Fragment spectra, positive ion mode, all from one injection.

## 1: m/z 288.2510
81.073 (rel. int. 46);
95.086 (rel. int. 65) <C7H11+>;
109.100 (rel. int. 42) <C8H13+>;
133.102 (rel. int. 43);
207.208 (rel. int. 104);
217.195 (rel. int. 169) <C16H25+ (loss of H9NO3)>;
235.206 (rel. int. 224) <C16H27O+ (loss of 2 H2O + NH3)>;
253.217 (rel. int. 1000) <C16H29O2+ (loss of H2O + NH3)>;
271.227 (rel. int. 399) <C16H31O3+ (loss of NH3)>
ID: Likely formula C16H30O3 ([M+NH4]+, ion C16H34NO3+). Estimated probability 0.95. Elutes at 44 s.

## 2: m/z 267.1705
80.981 (rel. int. 43);
98.985 (rel. int. 1000) <H4O4P+>;
155.045 (rel. int. 305);
211.098 (rel. int. 86);
211.110 (rel. int. 207) <C8H20O4P+ (piece *OP(=O)(OCCCC)OCCCC)>;
267.171 (rel. int. 653) <precursor>
ID: Best structure, with high confidence: Tributyl phosphate, CCCCOP(=O)(OCCCC)OCCCC (C12H27O4P, [M+H]+). Likely class: Organic phosphoric acids and derivatives. Estimated probability 0.91. Elutes at 64 s.
Possible structures for C12H27O4P [M+H]+ (probability): Tributyl phosphate, CCCCOP(=O)(OCCCC)OCCCC (91%); other (9%)

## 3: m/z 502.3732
88.113 (rel. int. 31);
89.061 (rel. int. 35);
121.064 (rel. int. 36) <C8H9O+>;
133.087 (rel. int. 38);
165.090 (rel. int. 35) <C10H13O2+>;
177.115 (rel. int. 45);
247.208 (rel. int. 37);
291.231 (rel. int. 101);
359.207 (rel. int. 195) <C18H31O7+>;
361.275 (rel. int. 24);
405.360 (rel. int. 25);
485.348 (rel. int. 551) <C27H49O7+ (loss of NH3)>;
502.373 (rel. int. 1000) <precursor>
ID: Likely formula C27H48O7 ([M+NH4]+, ion C27H52NO7+). Likely class: Benzene and substituted derivatives. Estimated probability 0.90. Elutes at 83 s.
Possible structures for C27H48O7 [M+NH4]+ (probability): CCCCCCC(C)(C)c1ccc(OCCOCCOCCOCCOCCOCCO)cc1 (13%); CCCCCCCCCc1ccc(OCCOCCOCCOCCOCCOCCO)cc1 (12%); other (75%)

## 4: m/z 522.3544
104.108 (rel. int. 21) <C5H14NO+>;
119.085 (rel. int. 19) <C9H11+>;
121.098 (rel. int. 26);
124.997 (rel. int. 13);
184.073 (rel. int. 292) <C5H15NO4P+>;
384.183 (rel. int. 27);
504.348 (rel. int. 104) <C26H51NO6P+ (loss of H2O)>;
505.246 (rel. int. 292);
505.274 (rel. int. 23);
522.351 (rel. int. 1000) <precursor>
ID: [M+H]+ of LPC 18:1, C26H52NO7P (rule-based lipid annotation). Elutes at 102 s.

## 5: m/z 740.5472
133.087 (rel. int. 31);
177.108 (rel. int. 18);
309.278 (rel. int. 315) <C20H37O2+>;
723.523 (rel. int. 122) <C38H75O12+ (loss of NH3)>;
740.549 (rel. int. 1000) <precursor>
ID: Likely formula C38H74O12 ([M+NH4]+, ion C38H78NO12+). Estimated probability 0.91. Elutes at 164 s.
Possible structures for C38H74O12 [M+NH4]+ (probability): CCCCCCCCC=CCCCCCCCC(=O)OCCOCCOCCOCCOCCOCCOCCOCCOCCOCCO (in silico) (22%); other (78%)

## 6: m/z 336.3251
55.057 (rel. int. 56);
67.056 (rel. int. 107);
69.072 (rel. int. 40);
81.079 (rel. int. 76);
83.085 (rel. int. 32) <C6H11+>;
93.072 (rel. int. 27);
95.088 (rel. int. 54);
109.103 (rel. int. 51);
121.100 (rel. int. 39);
123.116 (rel. int. 55);
135.117 (rel. int. 65) <C10H15+>;
170.160 (rel. int. 46);
189.163 (rel. int. 39);
193.079 (rel. int. 39);
235.183 (rel. int. 70);
235.235 (rel. int. 32);
238.219 (rel. int. 65);
240.217 (rel. int. 98);
263.238 (rel. int. 46) <C18H31O+ (loss of C4H11N)>;
301.288 (rel. int. 205) <C22H37+ (loss of H2O + NH3)>;
319.299 (rel. int. 639) <C22H39O+ (loss of NH3)>;
336.326 (rel. int. 1000) <precursor>
ID: Composition C22H42NO+; not identified further. Estimated probability 0.98. Elutes at 229 s.

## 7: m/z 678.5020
184.073 (rel. int. 317) <C5H15NO4P+>;
559.162 (rel. int. 20);
580.531 (rel. int. 21) <C36H70NO4+ (loss of H3PO4)>;
617.184 (rel. int. 96);
618.181 (rel. int. 398);
661.433 (rel. int. 25);
676.313 (rel. int. 18);
678.505 (rel. int. 1000) <precursor>
ID: Level 3: PC 28:0 | C36H72NO8P | [M+H]+. Elutes at 317 s.

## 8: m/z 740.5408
88.114 (rel. int. 127);
350.342 (rel. int. 8) <C23H44NO+>;
551.503 (rel. int. 146) <C35H67O4+>;
557.508 (rel. int. 8);
653.442 (rel. int. 7) <C33H66O10P+ (loss of C5H13N)>;
723.513 (rel. int. 15);
740.542 (rel. int. 1000) <precursor>
ID: Level 4: C38H79NO10P+. Elutes at 338 s.

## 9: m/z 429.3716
102.125 (rel. int. 8);
119.082 (rel. int. 13);
121.070 (rel. int. 14);
137.094 (rel. int. 29);
149.098 (rel. int. 48);
163.109 (rel. int. 37);
165.092 (rel. int. 204) <C10H13O2+>;
166.098 (rel. int. 24) <C10H14O2+•>;
177.092 (rel. int. 30) <C11H13O2+>;
189.128 (rel. int. 11) <C13H17O+>;
191.100 (rel. int. 17);
205.122 (rel. int. 18) <C13H17O2+>;
219.140 (rel. int. 12);
271.165 (rel. int. 34);
272.161 (rel. int. 85);
384.284 (rel. int. 24);
401.377 (rel. int. 16) <C28H49O+ (loss of CO)>;
429.372 (rel. int. 1000) <precursor>
ID: Composition C29H49O2+; not identified further. Estimated probability 0.97. Elutes at 342 s.

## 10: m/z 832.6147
184.073 (rel. int. 1000) <C5H15NO4P+>;
562.356 (rel. int. 45);
604.539 (rel. int. 133);
649.512 (rel. int. 58);
745.472 (rel. int. 573);
747.484 (rel. int. 40);
815.568 (rel. int. 40)
ID: Precursor ion composition C49H87NO7P+; no structure assigned. Elutes at 358 s.

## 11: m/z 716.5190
184.073 (rel. int. 281) <C5H15NO4P+>;
575.502 (rel. int. 1000) <C37H67O4+>;
617.177 (rel. int. 46)
ID: Composition C39H75NO8P+; not identified further. Likely class: Glycerophospholipids. Estimated probability 0.99. Elutes at 387 s.

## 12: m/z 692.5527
184.074 (rel. int. 170) <C5H15NO4P+>;
199.134 (rel. int. 7) <C11H19O3+>;
328.944 (rel. int. 17);
356.968 (rel. int. 18);
414.265 (rel. int. 20);
551.496 (rel. int. 51);
551.509 (rel. int. 34);
577.523 (rel. int. 108);
581.222 (rel. int. 35);
595.238 (rel. int. 47);
613.255 (rel. int. 24);
674.551 (rel. int. 38) <C38H77NO6P+ (loss of H2O)>;
692.555 (rel. int. 1000) <precursor>
ID: ether phosphatidylcholine; PC O-30:0; C38H78NO7P; [M+H]+. Elutes at 395 s.

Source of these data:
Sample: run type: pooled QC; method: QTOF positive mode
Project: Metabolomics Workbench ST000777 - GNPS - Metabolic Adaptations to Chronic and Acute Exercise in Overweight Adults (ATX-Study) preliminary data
